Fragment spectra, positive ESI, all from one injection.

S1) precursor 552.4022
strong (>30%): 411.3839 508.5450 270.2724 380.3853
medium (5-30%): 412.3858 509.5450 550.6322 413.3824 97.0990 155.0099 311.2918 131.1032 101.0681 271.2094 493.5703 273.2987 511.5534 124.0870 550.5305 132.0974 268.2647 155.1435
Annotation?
[M+H]+ of LPE 23:0, C28H58NO7P (rule-based lipid annotation). tR 562 s.
Peaks: 155.0099 C3H8O5P+; 155.1435 C10H19O+; 268.2647 C17H34NO+; 411.3839 C26H51O3+

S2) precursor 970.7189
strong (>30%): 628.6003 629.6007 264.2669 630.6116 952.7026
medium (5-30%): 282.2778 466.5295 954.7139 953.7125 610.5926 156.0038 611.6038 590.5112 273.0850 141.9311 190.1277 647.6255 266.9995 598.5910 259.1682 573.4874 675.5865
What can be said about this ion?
Ion C54H100NO13+, likely [M+H]+ of C54H99NO13; structure open. tR 573 s.
Peaks: 259.1682 C17H23O2+; 264.2669 C18H34N+; 266.9995 C7H7O11+; 273.0850 C11H15NO7+•; 282.2778 C18H36NO+; 573.4874 C37H65O4+; 598.5910 C41H76NO+; 610.5926 C42H76NO+; 628.6003 C42H78NO2+; 952.7026 C54H98NO12+; 953.7125 C54H99NO12+•

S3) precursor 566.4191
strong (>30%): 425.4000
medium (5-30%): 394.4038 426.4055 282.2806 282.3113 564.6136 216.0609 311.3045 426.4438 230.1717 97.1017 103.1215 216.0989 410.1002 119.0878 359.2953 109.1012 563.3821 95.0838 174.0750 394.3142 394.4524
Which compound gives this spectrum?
[M+H]+ of LPE 24:0, C29H60NO7P (rule-based lipid annotation). Branching and the place of the chain on the backbone are not determined. tR 594 s.
Peaks: 97.1017 C7H13+; 109.1012 C8H13+; 174.0750 C7H12NO4+; 216.0989 C6H19NO5P+; 282.2806 C18H36NO+; 394.4038 C26H52NO+; 425.4000 C27H53O3+

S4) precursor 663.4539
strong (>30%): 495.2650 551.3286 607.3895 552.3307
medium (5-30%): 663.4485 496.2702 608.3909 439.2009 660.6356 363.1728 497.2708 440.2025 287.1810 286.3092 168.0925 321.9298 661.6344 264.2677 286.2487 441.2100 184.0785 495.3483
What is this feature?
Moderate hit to Tris(2,4-di-tert-butylphenyl)phosphate, CC(C)(C)c1cc(C(C)(C)C)ccc1OP(=O)(Oc1ccc(C(C)(C)C)cc1C(C)(C)C)Oc1ccc(C(C)(C)C)cc1C(C)(C)C; C42H63O4P as [M+H]+. The formula is firmer than the structure. tR 637 s.
Peaks: 439.2009 C26H32O4P+; 495.2650 C30H40O4P+; 551.3286 C34H48O4P+; 607.3895 C38H56O4P+; 663.4485 precursor

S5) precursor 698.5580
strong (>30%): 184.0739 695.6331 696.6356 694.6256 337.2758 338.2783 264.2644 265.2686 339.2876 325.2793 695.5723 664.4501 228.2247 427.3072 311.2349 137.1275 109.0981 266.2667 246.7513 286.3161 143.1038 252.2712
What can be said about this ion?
Unknown. tR 651 s.

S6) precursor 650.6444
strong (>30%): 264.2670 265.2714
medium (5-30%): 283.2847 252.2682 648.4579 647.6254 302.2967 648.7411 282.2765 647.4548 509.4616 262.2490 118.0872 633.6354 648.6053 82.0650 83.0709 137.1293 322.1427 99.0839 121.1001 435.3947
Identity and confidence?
Head-group and chain ions give ceramide: Cer 18:1;O2/24:0, C42H83NO3, [M+H]+. tR 681 s.
Peaks: 82.0650 C5H8N+; 121.1001 C9H13+; 252.2682 C17H34N+; 264.2670 C18H34N+; 302.2967 C22H38+•

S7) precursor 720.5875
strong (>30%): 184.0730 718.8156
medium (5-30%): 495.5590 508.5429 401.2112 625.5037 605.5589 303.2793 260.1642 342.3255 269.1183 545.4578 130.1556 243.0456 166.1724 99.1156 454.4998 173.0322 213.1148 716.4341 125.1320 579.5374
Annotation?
[M+H]+ of PC O-32:0, C40H82NO7P (rule-based lipid annotation). Sum composition; the individual chains are not resolved. tR 776 s.
Peaks: 125.1320 C9H17+; 260.1642 C16H22NO2+; 454.4998 C30H64NO+; 508.5429 C34H70NO+; 579.5374 C37H71O4+; 605.5589 C36H78O4P+

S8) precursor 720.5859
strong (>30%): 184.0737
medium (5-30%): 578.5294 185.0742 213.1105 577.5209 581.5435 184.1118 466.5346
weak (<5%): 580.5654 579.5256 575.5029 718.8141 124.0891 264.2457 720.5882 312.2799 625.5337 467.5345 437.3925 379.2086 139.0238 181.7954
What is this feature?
ether phosphatidylcholine; PC O-32:0; C40H82NO7P; [M+H]+. Sum composition; the individual chains are not resolved. tR 789 s.
Peaks: 184.1118 C13H14N+; 213.1105 C11H17O4+; 466.5346 C32H68N+; 575.5029 C37H67O4+; 577.5209 C37H69O4+; 578.5294 C33H73NO4P+; 580.5654 C37H74NO3+; 720.5882 precursor

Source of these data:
Study organism: Pseudomonas aeruginosa group
Acquired on: maXis
This injection: material: sputum culture in artificial CF medium; setting: pH 7.5; health: cystic fibrosis
Study: WinCF pH Experiments
Accession: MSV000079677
